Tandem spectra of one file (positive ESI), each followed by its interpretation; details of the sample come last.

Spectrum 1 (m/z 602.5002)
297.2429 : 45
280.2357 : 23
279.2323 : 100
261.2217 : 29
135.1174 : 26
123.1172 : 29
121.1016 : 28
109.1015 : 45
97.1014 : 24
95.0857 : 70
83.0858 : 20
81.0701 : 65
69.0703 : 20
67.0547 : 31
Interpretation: Composition C34H68NO7+; not identified further. Eluted at 326 s.
Peak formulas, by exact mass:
m/z 67.0547 C5H7+
m/z 69.0703 C5H9+
m/z 81.0701 C6H9+
m/z 83.0858 C6H11+
m/z 95.0857 C7H11+
m/z 97.1014 C7H13+
m/z 109.1015 C8H13+
m/z 121.1016 C9H13+
m/z 123.1172 C9H15+
m/z 135.1174 C10H15+
m/z 261.2217 C18H29O+
m/z 279.2323 C18H31O2+
m/z 297.2429 C18H33O3+

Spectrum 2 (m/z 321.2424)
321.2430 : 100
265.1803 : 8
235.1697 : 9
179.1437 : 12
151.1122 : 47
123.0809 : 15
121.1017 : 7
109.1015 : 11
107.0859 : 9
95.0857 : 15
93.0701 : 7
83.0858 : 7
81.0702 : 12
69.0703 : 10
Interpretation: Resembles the [M+H-H2O]+ spectrum of FA 18:3;O (m/z 277.2162); the precursor differs by +C2H4O. Ion formula C20H33O3+. The formula is firmer than the structure. Eluted at 331 s.
Peak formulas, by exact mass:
m/z 69.0703 C5H9+
m/z 81.0702 C6H9+
m/z 83.0858 C6H11+
m/z 93.0701 C7H9+
m/z 95.0857 C7H11+
m/z 107.0859 C8H11+
m/z 109.1015 C8H13+
m/z 121.1017 C9H13+
m/z 123.0809 C8H11O+ (C12H22O2 lost)
m/z 151.1122 C10H15O+ (C10H18O2 lost)
m/z 179.1437 C12H19O+ (C8H14O2 lost)
m/z 235.1697 C15H23O2+ (C5H10O lost)
m/z 265.1803 C16H25O3+ (C4H8 lost)
m/z 321.2430 precursor

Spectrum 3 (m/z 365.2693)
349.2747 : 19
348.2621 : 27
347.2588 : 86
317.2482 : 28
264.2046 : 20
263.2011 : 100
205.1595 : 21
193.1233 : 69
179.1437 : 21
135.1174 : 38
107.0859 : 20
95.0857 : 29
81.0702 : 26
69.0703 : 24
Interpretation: Composition C22H37O4+; not identified further. Eluted at 336 s.
Peak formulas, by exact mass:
m/z 69.0703 C5H9+
m/z 81.0702 C6H9+
m/z 95.0857 C7H11+
m/z 107.0859 C8H11+
m/z 135.1174 C10H15+
m/z 179.1437 C12H19O+ (C10H18O3 lost)
m/z 193.1233 C12H17O2+ (C10H20O2 lost)
m/z 205.1595 C14H21O+ (C8H16O3 lost)
m/z 263.2011 C17H27O2+ (C5H10O2 lost)
m/z 317.2482 C21H33O2+ (CH4O2 lost)
m/z 347.2588 C22H35O3+ (H2O lost)

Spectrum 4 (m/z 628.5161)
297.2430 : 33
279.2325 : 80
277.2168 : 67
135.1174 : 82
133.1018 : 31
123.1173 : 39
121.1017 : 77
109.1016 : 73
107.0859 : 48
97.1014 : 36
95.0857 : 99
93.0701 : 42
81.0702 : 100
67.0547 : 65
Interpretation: Ion C36H70NO7+, likely [M+NH4]+ of C36H66O7; structure open. Eluted at 334 s.
Peak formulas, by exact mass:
m/z 67.0547 C5H7+
m/z 81.0702 C6H9+
m/z 93.0701 C7H9+
m/z 95.0857 C7H11+
m/z 97.1014 C7H13+
m/z 107.0859 C8H11+
m/z 109.1016 C8H13+
m/z 121.1017 C9H13+
m/z 123.1173 C9H15+
m/z 133.1018 C10H13+
m/z 135.1174 C10H15+
m/z 277.2168 C18H29O2+
m/z 279.2325 C18H31O2+
m/z 297.2430 C18H33O3+

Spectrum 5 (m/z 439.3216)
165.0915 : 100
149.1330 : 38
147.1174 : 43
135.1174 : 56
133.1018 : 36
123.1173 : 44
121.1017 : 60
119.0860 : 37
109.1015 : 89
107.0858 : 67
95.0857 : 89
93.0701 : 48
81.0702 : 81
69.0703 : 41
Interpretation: Level 3: related to the [M+H]+ ion of a known compound, CC(=CCCC(C)C1CCC2(C)C3=CCC4C(C)(C)C(=O)CCC4(C)C3CCC12C)C(=O)O, with -CH4 (-16.0313 Da). That gives C29H42O3 ([M+H]+). Treat the relationship as a lead only. Eluted at 342 s.
Peak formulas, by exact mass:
m/z 69.0703 C5H9+
m/z 81.0702 C6H9+
m/z 93.0701 C7H9+
m/z 95.0857 C7H11+
m/z 107.0858 C8H11+
m/z 109.1015 C8H13+
m/z 119.0860 C9H11+
m/z 121.1017 C9H13+
m/z 123.1173 C9H15+
m/z 133.1018 C10H13+
m/z 135.1174 C10H15+
m/z 147.1174 C11H15+
m/z 149.1330 C11H17+

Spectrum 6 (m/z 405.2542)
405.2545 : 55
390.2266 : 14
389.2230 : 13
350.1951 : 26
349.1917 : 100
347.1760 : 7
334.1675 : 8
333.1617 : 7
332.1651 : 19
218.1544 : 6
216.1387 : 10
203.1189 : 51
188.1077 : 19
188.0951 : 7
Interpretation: Best formula C26H32N2O2 as [M+H]+; not identified further. Eluted at 328 s.
Peak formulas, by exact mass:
m/z 188.1077 C12H14NO+
m/z 203.1189 C12H15N2O+
m/z 216.1387 C14H18NO+ (C12H15NO lost)
m/z 218.1544 C14H20NO+ (C12H13NO lost)
m/z 332.1651 C22H22NO2+ (C4H11N lost)
m/z 333.1617 C21H21N2O2+ (C5H12 lost)
m/z 347.1760 C22H23N2O2+ (C4H10 lost)
m/z 349.1917 C22H25N2O2+ (C4H8 lost)
m/z 389.2230 C25H29N2O2+ (CH4 lost)
m/z 405.2545 precursor

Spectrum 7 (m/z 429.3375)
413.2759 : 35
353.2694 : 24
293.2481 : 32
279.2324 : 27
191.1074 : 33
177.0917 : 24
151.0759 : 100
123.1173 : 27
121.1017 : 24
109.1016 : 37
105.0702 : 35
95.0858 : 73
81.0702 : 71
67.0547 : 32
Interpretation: Composition C28H45O3+; not identified further. Eluted at 335 s.
Peak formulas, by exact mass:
m/z 67.0547 C5H7+
m/z 81.0702 C6H9+
m/z 95.0858 C7H11+
m/z 105.0702 C8H9+
m/z 109.1016 C8H13+
m/z 121.1017 C9H13+
m/z 123.1173 C9H15+
m/z 151.0759 C9H11O2+
m/z 177.0917 C11H13O2+
m/z 191.1074 C12H15O2+
m/z 279.2324 C18H31O2+ (C10H14O lost)
m/z 293.2481 C19H33O2+ (C9H12O lost)

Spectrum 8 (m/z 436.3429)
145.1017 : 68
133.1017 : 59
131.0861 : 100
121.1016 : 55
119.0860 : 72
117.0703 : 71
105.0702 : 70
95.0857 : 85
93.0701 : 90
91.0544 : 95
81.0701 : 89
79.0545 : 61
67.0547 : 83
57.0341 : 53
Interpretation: Composition C26H46NO4+; not identified further. Eluted at 330 s.
Peak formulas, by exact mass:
m/z 57.0341 C3H5O+
m/z 67.0547 C5H7+
m/z 79.0545 C6H7+
m/z 81.0701 C6H9+
m/z 91.0544 C7H7+
m/z 93.0701 C7H9+
m/z 95.0857 C7H11+
m/z 105.0702 C8H9+
m/z 117.0703 C9H9+
m/z 119.0860 C9H11+
m/z 121.1016 C9H13+
m/z 131.0861 C10H11+
m/z 133.1017 C10H13+
m/z 145.1017 C11H13+

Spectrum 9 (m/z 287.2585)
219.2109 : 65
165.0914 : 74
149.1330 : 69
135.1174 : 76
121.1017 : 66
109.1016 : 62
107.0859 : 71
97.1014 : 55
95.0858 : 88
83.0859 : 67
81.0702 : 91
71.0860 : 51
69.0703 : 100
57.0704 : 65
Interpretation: Ion C17H35O3+, likely [M+H]+ of C17H34O3; structure open. Likely class: Fatty Acyls. Eluted at 331 s.
Peak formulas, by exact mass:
m/z 57.0704 C4H9+
m/z 69.0703 C5H9+
m/z 71.0860 C5H11+
m/z 81.0702 C6H9+
m/z 83.0859 C6H11+
m/z 95.0858 C7H11+ (C10H24O3 lost)
m/z 97.1014 C7H13+ (C10H22O3 lost)
m/z 107.0859 C8H11+ (C9H24O3 lost)
m/z 109.1016 C8H13+ (C9H22O3 lost)
m/z 121.1017 C9H13+ (C8H22O3 lost)
m/z 135.1174 C10H15+ (C7H20O3 lost)
m/z 149.1330 C11H17+ (C6H18O3 lost)
m/z 219.2109 C16H27+ (CH8O3 lost)
Candidates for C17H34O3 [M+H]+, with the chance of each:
0.05 methyl 10-hydroxyhexadecanoate, CCCCCCC(O)CCCCCCCCC(=O)OC
0.05 methyl 9-hydroxyhexadecanoate, CCCCCCCC(O)CCCCCCCC(=O)OC
0.04 Methyl 16-hydroxyhexadecanoate, COC(=O)CCCCCCCCCCCCCCCO
0.03 methyl 8-hydroxyhexadecanoate, CCCCCCCCC(O)CCCCCCC(=O)OC
0.03 methyl 7-hydroxyhexadecanoate, CCCCCCCCCC(O)CCCCCC(=O)OC
0.80 other

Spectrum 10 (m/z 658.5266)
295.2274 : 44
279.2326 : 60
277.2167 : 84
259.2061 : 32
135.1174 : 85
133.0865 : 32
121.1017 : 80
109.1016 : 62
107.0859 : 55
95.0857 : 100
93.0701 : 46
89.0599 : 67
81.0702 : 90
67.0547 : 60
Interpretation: Ion C37H72NO8+, likely [M+NH4]+ of C37H68O8; structure open. Eluted at 333 s.
Peak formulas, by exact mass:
m/z 67.0547 C5H7+
m/z 81.0702 C6H9+
m/z 93.0701 C7H9+
m/z 95.0857 C7H11+
m/z 107.0859 C8H11+
m/z 109.1016 C8H13+
m/z 121.1017 C9H13+
m/z 135.1174 C10H15+
m/z 259.2061 C18H27O+
m/z 277.2167 C18H29O2+
m/z 279.2326 C18H31O2+
m/z 295.2274 C18H31O3+

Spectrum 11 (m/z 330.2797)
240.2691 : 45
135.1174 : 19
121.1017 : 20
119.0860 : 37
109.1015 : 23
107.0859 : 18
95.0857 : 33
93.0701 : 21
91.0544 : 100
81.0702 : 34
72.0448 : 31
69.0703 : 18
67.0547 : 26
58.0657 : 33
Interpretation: Composition C22H36NO+; not identified further. Eluted at 337 s.
Peak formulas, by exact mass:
m/z 58.0657 C3H8N+
m/z 67.0547 C5H7+
m/z 69.0703 C5H9+
m/z 72.0448 C3H6NO+
m/z 81.0702 C6H9+
m/z 91.0544 C7H7+
m/z 93.0701 C7H9+
m/z 95.0857 C7H11+
m/z 107.0859 C8H11+
m/z 109.1015 C8H13+
m/z 119.0860 C9H11+
m/z 121.1017 C9H13+
m/z 135.1174 C10H15+ (C12H21NO lost)

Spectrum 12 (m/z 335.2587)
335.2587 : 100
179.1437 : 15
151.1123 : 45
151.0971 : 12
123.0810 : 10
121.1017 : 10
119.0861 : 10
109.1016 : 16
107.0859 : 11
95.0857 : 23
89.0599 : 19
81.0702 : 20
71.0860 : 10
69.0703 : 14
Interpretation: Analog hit: FA 18:3;O | [M+H-H2O]+ | delta +58.0419 | +C3H6O. Ion formula C21H35O3+. The scaffold is a hypothesis. Eluted at 332 s.
Peak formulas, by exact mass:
m/z 69.0703 C5H9+
m/z 81.0702 C6H9+
m/z 95.0857 C7H11+
m/z 107.0859 C8H11+
m/z 109.1016 C8H13+
m/z 119.0861 C9H11+
m/z 121.1017 C9H13+
m/z 123.0810 C8H11O+
m/z 151.1123 C10H15O+ (C11H20O2 lost)
m/z 179.1437 C12H19O+ (C9H16O2 lost)
m/z 335.2587 precursor

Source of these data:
Species: Mus musculus
MS platform: Q-Exactive
Material: feces
Dataset: assorted dataset
Keywords: hypoxia atherosclerosis sleep apnea
